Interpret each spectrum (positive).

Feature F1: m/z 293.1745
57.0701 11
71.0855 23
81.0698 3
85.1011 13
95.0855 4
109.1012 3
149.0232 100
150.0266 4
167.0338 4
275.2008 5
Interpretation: Likely formula C17H24O4 ([M+H]+, ion C17H25O4+). Observed at 394 s.
Peak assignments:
57.0701 = C4H9+
71.0855 = C5H11+
85.1011 = C6H13+
149.0232 = C8H5O3+

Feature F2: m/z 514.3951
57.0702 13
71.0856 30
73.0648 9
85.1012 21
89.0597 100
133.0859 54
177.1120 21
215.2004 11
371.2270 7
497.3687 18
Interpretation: Likely formula C25H52O9 ([M+NH4]+, ion C25H56NO9+). Observed at 369 s.
Chance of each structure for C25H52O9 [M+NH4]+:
0.46 CCCCCCCCCOCCOCCOCCOCCOCCOCCOCCOCCO
0.03 CC(C)CCCCCCOCCOCCOCCOCCOCCOCCOCCOCCO (in silico)
0.51 something else
Peak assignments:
57.0702 = C4H9+
71.0856 = C5H11+
73.0648 = C4H9O+
85.1012 = C6H13+
89.0597 = C4H9O2+
133.0859 = C6H13O3+
177.1120 = C8H17O4+
215.2004 = C13H27O2+
371.2270 = C16H35O9+
497.3687 = C25H53O9+ (NH3 lost)

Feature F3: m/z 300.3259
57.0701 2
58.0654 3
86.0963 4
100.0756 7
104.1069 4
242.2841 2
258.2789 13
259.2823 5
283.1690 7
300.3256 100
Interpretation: Ion formula C19H42NO+; adduct and structure open. Observed at 375 s.
Chance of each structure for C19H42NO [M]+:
0.19 2-hydroxypropyl-dimethyl-tetradecylazanium, CCCCCCCCCCCCCC[N+](C)(C)CC(C)O
0.81 something else
Peak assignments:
57.0701 = C4H9+
58.0654 = C3H8N+
86.0963 = C5H12N+
104.1069 = C5H14NO+
242.2841 = C16H36N+ (C3H6O lost)
258.2789 = C16H36NO+ (C3H6 lost)
300.3256 = precursor

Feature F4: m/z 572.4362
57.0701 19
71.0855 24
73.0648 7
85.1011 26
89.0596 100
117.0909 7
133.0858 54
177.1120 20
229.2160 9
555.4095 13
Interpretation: Ion formula C28H62NO10+; adduct and structure open. Observed at 392 s.
Peak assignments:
57.0701 = C4H9+
71.0855 = C5H11+
73.0648 = C4H9O+
85.1011 = C6H13+
89.0596 = C4H9O2+
117.0909 = C6H13O2+
133.0858 = C6H13O3+
177.1120 = C8H17O4+
229.2160 = C14H29O2+
555.4095 = C28H59O10+ (NH3 lost)

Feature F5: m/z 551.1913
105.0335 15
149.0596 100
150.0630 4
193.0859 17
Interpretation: Ion formula C30H31O10+; adduct and structure open. Likely class: Benzene and substituted derivatives. Observed at 399 s.
Peak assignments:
105.0335 = C7H5O+
149.0596 = C9H9O2+
193.0859 = C11H13O3+

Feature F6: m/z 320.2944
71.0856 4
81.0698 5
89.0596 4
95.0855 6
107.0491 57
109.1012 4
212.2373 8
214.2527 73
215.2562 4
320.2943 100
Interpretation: Ion formula C21H38NO+; adduct and structure open. Observed at 371 s.
Peak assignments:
71.0856 = C5H11+
81.0698 = C6H9+
95.0855 = C7H11+
107.0491 = C7H7O+
109.1012 = C8H13+
212.2373 = C14H30N+
214.2527 = C14H32N+
320.2943 = precursor

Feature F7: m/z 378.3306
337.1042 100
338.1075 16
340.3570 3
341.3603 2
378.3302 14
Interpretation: Unknown. Observed at 365 s.

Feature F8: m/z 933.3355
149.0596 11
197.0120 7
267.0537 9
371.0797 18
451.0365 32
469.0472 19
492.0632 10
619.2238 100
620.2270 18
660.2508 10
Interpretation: Unknown. Observed at 359 s.

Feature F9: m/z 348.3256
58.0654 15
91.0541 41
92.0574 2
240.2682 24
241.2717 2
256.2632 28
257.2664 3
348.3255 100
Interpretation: Ion formula C23H42NO+; adduct and structure open. Observed at 390 s.
Peak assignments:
58.0654 = C3H8N+
91.0541 = C7H7+
240.2682 = C16H34N+
256.2632 = C16H34NO+ (C7H8 lost)
348.3255 = precursor

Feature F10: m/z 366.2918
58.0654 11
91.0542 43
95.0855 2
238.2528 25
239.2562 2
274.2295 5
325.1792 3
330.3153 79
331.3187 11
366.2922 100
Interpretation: Likely formula C23H40ClN ([M+H]+, ion C23H41ClN+). Observed at 398 s.
Peak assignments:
58.0654 = C3H8N+
91.0542 = C7H7+
238.2528 = C16H32N+
274.2295 = C16H33ClN+ (C7H8 lost)
330.3153 = C23H40N+ (HCl lost)
366.2922 = precursor

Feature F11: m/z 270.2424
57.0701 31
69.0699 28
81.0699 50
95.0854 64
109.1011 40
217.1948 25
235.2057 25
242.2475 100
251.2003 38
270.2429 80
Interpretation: Ion formula C16H32NO2+; adduct and structure open. Observed at 375 s.
Peak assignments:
57.0701 = C4H9+
69.0699 = C5H9+
81.0699 = C6H9+
95.0854 = C7H11+
109.1011 = C8H13+
217.1948 = C16H25+ (2 H2O + NH3 lost)
235.2057 = C16H27O+ (H2O + NH3 lost)
242.2475 = C15H32NO+ (CO lost)
270.2429 = precursor

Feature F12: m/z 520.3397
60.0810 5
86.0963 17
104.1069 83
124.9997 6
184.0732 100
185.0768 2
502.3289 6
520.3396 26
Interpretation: LPC 18:2, C26H50NO7P, [M+H]+; lysophosphatidylcholine by its class-specific fragments. The chain is known only by its carbons and double bonds. Observed at 374 s.
Peak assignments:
60.0810 = C3H10N+
86.0963 = C5H12N+
104.1069 = C5H14NO+
124.9997 = C2H6O4P+
184.0732 = C5H15NO4P+
502.3289 = C26H49NO6P+ (H2O lost)
520.3396 = precursor

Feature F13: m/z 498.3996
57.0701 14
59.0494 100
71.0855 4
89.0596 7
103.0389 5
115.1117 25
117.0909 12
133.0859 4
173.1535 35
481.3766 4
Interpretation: Likely formula C25H52O8 ([M+NH4]+, ion C25H56NO8+). Likely class: Organooxygen compounds. Observed at 396 s.
Chance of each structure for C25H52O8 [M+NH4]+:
0.36 CCCCOCC(C)OCC(C)OCC(C)OCC(C)OCC(C)OCC(C)OCC(C)O
0.07 CCCCOC(C)COC(C)COC(C)COC(C)COC(C)COC(C)COC(C)CO
0.05 CCC(C)OCC(C)OCC(C)OCC(C)OCC(C)OCC(C)OCC(C)OCC(C)O
0.04 CC(C)COC(C)COC(C)COC(C)COC(C)COC(C)COC(C)COC(C)CO
0.48 something else
Peak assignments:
57.0701 = C4H9+
59.0494 = C3H7O+
71.0855 = C5H11+
89.0596 = C4H9O2+
103.0389 = C4H7O3+
115.1117 = C7H15O+
117.0909 = C6H13O2+
173.1535 = C10H21O2+

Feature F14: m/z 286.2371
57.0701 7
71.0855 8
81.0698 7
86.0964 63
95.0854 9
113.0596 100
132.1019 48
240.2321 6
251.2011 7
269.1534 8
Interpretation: Likely formula C16H31NO3 ([M+H]+, ion C16H32NO3+). Observed at 376 s.
Chance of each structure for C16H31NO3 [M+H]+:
0.24 Leu-C10:0, CCCCCCCCCC(=O)NC(CC(C)C)C(=O)O
0.03 2-(decanoylamino)hexanoic acid, CCCCCCCCCC(=O)NC(CCCC)C(=O)O
0.73 something else
Peak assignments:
57.0701 = C4H9+
71.0855 = C5H11+
81.0698 = C6H9+
86.0964 = C5H12N+
95.0854 = C7H11+
113.0596 = C6H9O2+
132.1019 = C6H14NO2+
240.2321 = C15H30NO+ (CH2O2 lost)
251.2011 = C16H27O2+ (H2O + NH3 lost)

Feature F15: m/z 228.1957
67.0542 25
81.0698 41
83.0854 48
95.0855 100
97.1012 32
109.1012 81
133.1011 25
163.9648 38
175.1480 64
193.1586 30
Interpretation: Ion formula C13H26NO2+; adduct and structure open. Observed at 389 s.
Peak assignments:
67.0542 = C5H7+
81.0698 = C6H9+
83.0854 = C6H11+
95.0855 = C7H11+
97.1012 = C7H13+
109.1012 = C8H13+
133.1011 = C10H13+ (C3H13NO2 lost)
175.1480 = C13H19+ (2 H2O + NH3 lost)
193.1586 = C13H21O+ (H2O + NH3 lost)

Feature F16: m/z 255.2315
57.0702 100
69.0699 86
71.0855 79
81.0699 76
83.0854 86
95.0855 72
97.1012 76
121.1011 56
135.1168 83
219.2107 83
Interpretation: Ion formula C16H31O2+; adduct and structure open. Likely class: Fatty Acyls. Observed at 379 s.
Peak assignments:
57.0702 = C4H9+
69.0699 = C5H9+
71.0855 = C5H11+
81.0699 = C6H9+
83.0854 = C6H11+
95.0855 = C7H11+
97.1012 = C7H13+
121.1011 = C9H13+
135.1168 = C10H15+
219.2107 = C16H27+ (2 H2O lost)

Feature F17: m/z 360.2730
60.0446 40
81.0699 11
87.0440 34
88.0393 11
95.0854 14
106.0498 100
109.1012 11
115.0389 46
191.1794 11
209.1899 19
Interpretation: Likely formula C19H37NO5 ([M+H]+, ion C19H38NO5+). Observed at 367 s.
Peak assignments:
60.0446 = C2H6NO+
81.0699 = C6H9+
87.0440 = C4H7O2+
88.0393 = C3H6NO2+
95.0854 = C7H11+
106.0498 = C3H8NO3+
109.1012 = C8H13+
115.0389 = C5H7O3+
191.1794 = C14H23+
209.1899 = C14H25O+

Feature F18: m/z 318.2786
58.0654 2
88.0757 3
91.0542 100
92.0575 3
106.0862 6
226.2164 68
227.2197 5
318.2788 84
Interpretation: Ion formula C21H36NO+; adduct and structure open. Observed at 365 s.
Peak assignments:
91.0542 = C7H7+
226.2164 = C14H28NO+ (C7H8 lost)
318.2788 = precursor

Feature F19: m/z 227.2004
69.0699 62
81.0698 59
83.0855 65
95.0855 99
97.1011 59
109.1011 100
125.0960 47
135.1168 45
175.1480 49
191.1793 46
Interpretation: Likely formula C14H26O2 ([M+H]+, ion C14H27O2+). Observed at 378 s.
Peak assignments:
69.0699 = C5H9+
81.0698 = C6H9+
83.0855 = C6H11+
95.0855 = C7H11+
97.1011 = C7H13+
109.1011 = C8H13+
125.0960 = C8H13O+
175.1480 = C13H19+ (CH8O2 lost)
191.1793 = C14H23+ (2 H2O lost)

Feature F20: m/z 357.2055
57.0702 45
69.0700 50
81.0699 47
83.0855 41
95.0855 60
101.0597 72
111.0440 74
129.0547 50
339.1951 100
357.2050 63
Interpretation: Best ion formula, uncertain: C22H29O4+. Observed at 381 s.
Peak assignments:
57.0702 = C4H9+
69.0700 = C5H9+
81.0699 = C6H9+
83.0855 = C6H11+
95.0855 = C7H11+
101.0597 = C5H9O2+
111.0440 = C6H7O2+
129.0547 = C6H9O3+
339.1951 = C22H27O3+ (H2O lost)
357.2050 = precursor

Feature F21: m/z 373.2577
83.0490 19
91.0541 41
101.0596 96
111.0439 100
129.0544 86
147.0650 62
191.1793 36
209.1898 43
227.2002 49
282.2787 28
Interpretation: Likely formula C20H36O6 ([M+H]+, ion C20H37O6+). Observed at 377 s.
Peak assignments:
83.0490 = C5H7O+
91.0541 = C7H7+
101.0596 = C5H9O2+
111.0439 = C6H7O2+
129.0544 = C6H9O3+
147.0650 = C6H11O4+
191.1793 = C14H23+
209.1898 = C14H25O+
227.2002 = C14H27O2+

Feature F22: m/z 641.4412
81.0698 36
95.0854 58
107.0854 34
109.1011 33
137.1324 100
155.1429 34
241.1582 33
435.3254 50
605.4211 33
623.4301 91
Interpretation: Best ion formula, uncertain: C39H61O7+. Another ion of the same compound would help confirm this. Observed at 397 s.
Peak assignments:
81.0698 = C6H9+
95.0854 = C7H11+
107.0854 = C8H11+
109.1011 = C8H13+
137.1324 = C10H17+
155.1429 = C10H19O+
241.1582 = C17H21O+
435.3254 = C30H43O2+
605.4211 = C39H57O5+ (2 H2O lost)
623.4301 = C39H59O6+ (H2O lost)

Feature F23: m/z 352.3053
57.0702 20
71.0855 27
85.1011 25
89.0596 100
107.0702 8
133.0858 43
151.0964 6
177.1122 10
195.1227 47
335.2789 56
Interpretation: Likely formula C18H38O5 ([M+NH4]+, ion C18H42NO5+). Observed at 392 s.
Chance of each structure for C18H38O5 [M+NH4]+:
0.37 2-[2-[2-(2-decoxyethoxy)ethoxy]ethoxy]ethanol, CCCCCCCCCCOCCOCCOCCOCCO
0.05 2-[2-[2-[2-(8-methylnonoxy)ethoxy]ethoxy]ethoxy]ethanol, CC(C)CCCCCCCOCCOCCOCCOCCO
0.58 something else
Peak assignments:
57.0702 = C4H9+
71.0855 = C5H11+
85.1011 = C6H13+
107.0702 = C4H11O3+
151.0964 = C6H15O4+
195.1227 = C8H19O5+
335.2789 = C18H39O5+ (NH3 lost)

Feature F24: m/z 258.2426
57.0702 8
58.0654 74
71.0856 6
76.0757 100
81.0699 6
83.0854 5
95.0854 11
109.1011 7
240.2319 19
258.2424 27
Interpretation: Likely formula C15H31NO2 ([M+H]+, ion C15H32NO2+). Observed at 365 s.
Chance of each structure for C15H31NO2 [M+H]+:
0.30 Lauric isopropanolamide, CCCCCCCCCCCC(=O)NCC(C)O
0.03 N-(3-hydroxypropyl)dodecanamide, CCCCCCCCCCCC(=O)NCCCO
0.67 something else
Peak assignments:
57.0702 = C4H9+
58.0654 = C3H8N+
71.0856 = C5H11+
76.0757 = C3H10NO+
81.0699 = C6H9+
83.0854 = C6H11+
95.0854 = C7H11+
109.1011 = C8H13+
240.2319 = C15H30NO+ (H2O lost)
258.2424 = precursor

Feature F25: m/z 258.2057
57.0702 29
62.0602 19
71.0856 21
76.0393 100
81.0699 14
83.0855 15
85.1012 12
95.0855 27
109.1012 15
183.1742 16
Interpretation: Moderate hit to N-Lauroylglycine, CCCCCCCCCCCC(=O)NCC(=O)O; C14H27NO3 as [M+H]+. The formula is firmer than the structure. Chain isomers are possible. Observed at 361 s.
Peak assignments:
57.0702 = C4H9+
71.0856 = C5H11+
76.0393 = C2H6NO2+
81.0699 = C6H9+
83.0855 = C6H11+
85.1012 = C6H13+
95.0855 = C7H11+
109.1012 = C8H13+

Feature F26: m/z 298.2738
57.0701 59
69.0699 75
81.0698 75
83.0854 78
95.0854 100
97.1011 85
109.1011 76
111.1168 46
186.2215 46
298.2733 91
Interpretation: Ion formula C18H36NO2+; adduct and structure open. Observed at 395 s.
Peak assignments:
57.0701 = C4H9+
69.0699 = C5H9+
81.0698 = C6H9+
83.0854 = C6H11+
95.0854 = C7H11+
97.1011 = C7H13+
109.1011 = C8H13+
111.1168 = C8H15+
186.2215 = C12H28N+
298.2733 = precursor

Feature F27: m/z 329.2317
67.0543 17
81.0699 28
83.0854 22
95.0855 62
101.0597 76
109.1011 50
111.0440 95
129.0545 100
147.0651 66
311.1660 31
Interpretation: Ion formula C18H33O5+; adduct and structure open. Observed at 375 s.
Peak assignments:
67.0543 = C5H7+
81.0699 = C6H9+
83.0854 = C6H11+
95.0855 = C7H11+
101.0597 = C5H9O2+
109.1011 = C8H13+
111.0440 = C6H7O2+
129.0545 = C6H9O3+
147.0651 = C6H11O4+

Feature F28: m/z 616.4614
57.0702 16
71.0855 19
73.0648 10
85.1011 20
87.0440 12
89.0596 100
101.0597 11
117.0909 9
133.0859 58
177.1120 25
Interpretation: Ion formula C30H66NO11+; adduct and structure open. Observed at 394 s.
Peak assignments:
57.0702 = C4H9+
71.0855 = C5H11+
73.0648 = C4H9O+
85.1011 = C6H13+
87.0440 = C4H7O2+
89.0596 = C4H9O2+
101.0597 = C5H9O2+
117.0909 = C6H13O2+
133.0859 = C6H13O3+
177.1120 = C8H17O4+

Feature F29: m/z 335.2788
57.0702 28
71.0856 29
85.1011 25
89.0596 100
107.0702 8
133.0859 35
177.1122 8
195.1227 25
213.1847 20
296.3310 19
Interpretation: Likely formula C18H38O5 ([M+H]+, ion C18H39O5+). Observed at 394 s.
Chance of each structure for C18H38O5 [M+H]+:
0.41 2-[2-[2-(2-decoxyethoxy)ethoxy]ethoxy]ethanol, CCCCCCCCCCOCCOCCOCCOCCO
0.59 something else
Peak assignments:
57.0702 = C4H9+
71.0856 = C5H11+
85.1011 = C6H13+
107.0702 = C4H11O3+
195.1227 = C8H19O5+

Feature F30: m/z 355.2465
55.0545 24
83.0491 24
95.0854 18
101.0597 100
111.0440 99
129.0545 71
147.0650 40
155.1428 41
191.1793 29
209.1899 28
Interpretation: Ion formula C20H35O5+; adduct and structure open. Observed at 378 s.
Peak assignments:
55.0545 = C4H7+
83.0491 = C5H7O+
95.0854 = C7H11+
101.0597 = C5H9O2+
111.0440 = C6H7O2+
129.0545 = C6H9O3+
147.0650 = C6H11O4+
155.1428 = C10H19O+
191.1793 = C14H23+
209.1899 = C14H25O+

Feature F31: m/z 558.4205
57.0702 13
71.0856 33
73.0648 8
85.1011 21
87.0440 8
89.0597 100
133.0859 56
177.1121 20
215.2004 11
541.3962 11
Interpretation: Ion formula C27H60NO10+; adduct and structure open. Likely class: Organooxygen compounds. Observed at 369 s.
Peak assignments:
57.0702 = C4H9+
71.0856 = C5H11+
73.0648 = C4H9O+
85.1011 = C6H13+
87.0440 = C4H7O2+
89.0597 = C4H9O2+
133.0859 = C6H13O3+
177.1121 = C8H17O4+
215.2004 = C13H27O2+
541.3962 = C27H57O10+ (NH3 lost)

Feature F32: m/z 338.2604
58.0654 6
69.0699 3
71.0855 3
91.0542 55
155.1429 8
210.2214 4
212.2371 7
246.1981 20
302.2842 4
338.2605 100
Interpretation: Ion formula C21H37ClN+; adduct and structure open. Observed at 374 s.
Peak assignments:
58.0654 = C3H8N+
69.0699 = C5H9+
71.0855 = C5H11+
91.0542 = C7H7+
210.2214 = C14H28N+
212.2371 = C14H30N+
246.1981 = C14H29ClN+ (C7H8 lost)
302.2842 = C21H36N+ (HCl lost)
338.2605 = precursor

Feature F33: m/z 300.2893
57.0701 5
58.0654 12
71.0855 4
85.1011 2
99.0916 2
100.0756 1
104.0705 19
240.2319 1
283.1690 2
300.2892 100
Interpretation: Ion formula C18H38NO2+; adduct and structure open. Observed at 362 s.
Chance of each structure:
0.06 laurcetium, CCCCCCCCCCCC[N+](C)(C)CC(=O)OCC as [M]+
0.04 carboxymethyl-dimethyl-tetradecylazanium, CCCCCCCCCCCCCC[N+](C)(C)CC(=O)O as [M+H]+
0.90 something else
Peak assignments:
57.0701 = C4H9+
58.0654 = C3H8N+
71.0855 = C5H11+
85.1011 = C6H13+
100.0756 = C5H10NO+
104.0705 = C4H10NO2+
240.2319 = C15H30NO+ (C3H8O lost)
300.2892 = precursor

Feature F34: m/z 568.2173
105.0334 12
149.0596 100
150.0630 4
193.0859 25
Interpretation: Likely formula C30H30O10 ([M+NH4]+, ion C30H34NO10+). Observed at 399 s.
Chance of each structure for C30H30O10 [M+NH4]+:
0.19 O=C(OCCOCCOC(=O)c1ccccc1C(=O)OCCOCCOC(=O)c1ccccc1)c1ccccc1 (in silico)
0.81 something else
Peak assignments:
105.0334 = C7H5O+
149.0596 = C9H9O2+
193.0859 = C11H13O3+

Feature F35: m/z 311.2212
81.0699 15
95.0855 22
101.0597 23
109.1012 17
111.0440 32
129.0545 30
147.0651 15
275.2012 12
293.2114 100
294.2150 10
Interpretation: Ion formula C18H31O4+; adduct and structure open. Observed at 374 s.
Peak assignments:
81.0699 = C6H9+
95.0855 = C7H11+
101.0597 = C5H9O2+
109.1012 = C8H13+
111.0440 = C6H7O2+
129.0545 = C6H9O3+
147.0651 = C6H11O4+
275.2012 = C18H27O2+ (2 H2O lost)
293.2114 = C18H29O3+ (H2O lost)

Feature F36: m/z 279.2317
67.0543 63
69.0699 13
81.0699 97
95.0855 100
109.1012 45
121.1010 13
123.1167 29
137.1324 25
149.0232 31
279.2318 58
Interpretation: Ion formula C18H31O2+; adduct and structure open. Observed at 393 s.
Peak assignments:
67.0543 = C5H7+
69.0699 = C5H9+
81.0699 = C6H9+
95.0855 = C7H11+
109.1012 = C8H13+
121.1010 = C9H13+
123.1167 = C9H15+
137.1324 = C10H17+
279.2318 = precursor

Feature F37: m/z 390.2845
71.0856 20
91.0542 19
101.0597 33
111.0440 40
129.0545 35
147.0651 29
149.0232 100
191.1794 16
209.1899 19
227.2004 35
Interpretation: Likely formula C20H36O6 ([M+NH4]+, ion C20H40NO6+). Observed at 378 s.
Peak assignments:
71.0856 = C5H11+
91.0542 = C7H7+
101.0597 = C5H9O2+
111.0440 = C6H7O2+
129.0545 = C6H9O3+
147.0651 = C6H11O4+
149.0232 = C8H5O3+
191.1794 = C14H23+
209.1899 = C14H25O+
227.2004 = C14H27O2+

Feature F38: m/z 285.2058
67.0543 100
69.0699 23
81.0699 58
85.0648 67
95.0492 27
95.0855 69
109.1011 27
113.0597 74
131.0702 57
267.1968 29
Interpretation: Ion formula C16H29O4+; adduct and structure open. Observed at 363 s.
Peak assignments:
67.0543 = C5H7+
69.0699 = C5H9+
81.0699 = C6H9+
85.0648 = C5H9O+
95.0492 = C6H7O+
95.0855 = C7H11+
109.1011 = C8H13+
113.0597 = C6H9O2+
131.0702 = C6H11O3+

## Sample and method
Source given for the study: built environment
Acquired on: Q Exactive
This injection: method: C18 positive ESI Q Exactive Plus; setting: research building; material: plastic surface swab; surface location: water_fountain; extract: 50% ethanol
Title: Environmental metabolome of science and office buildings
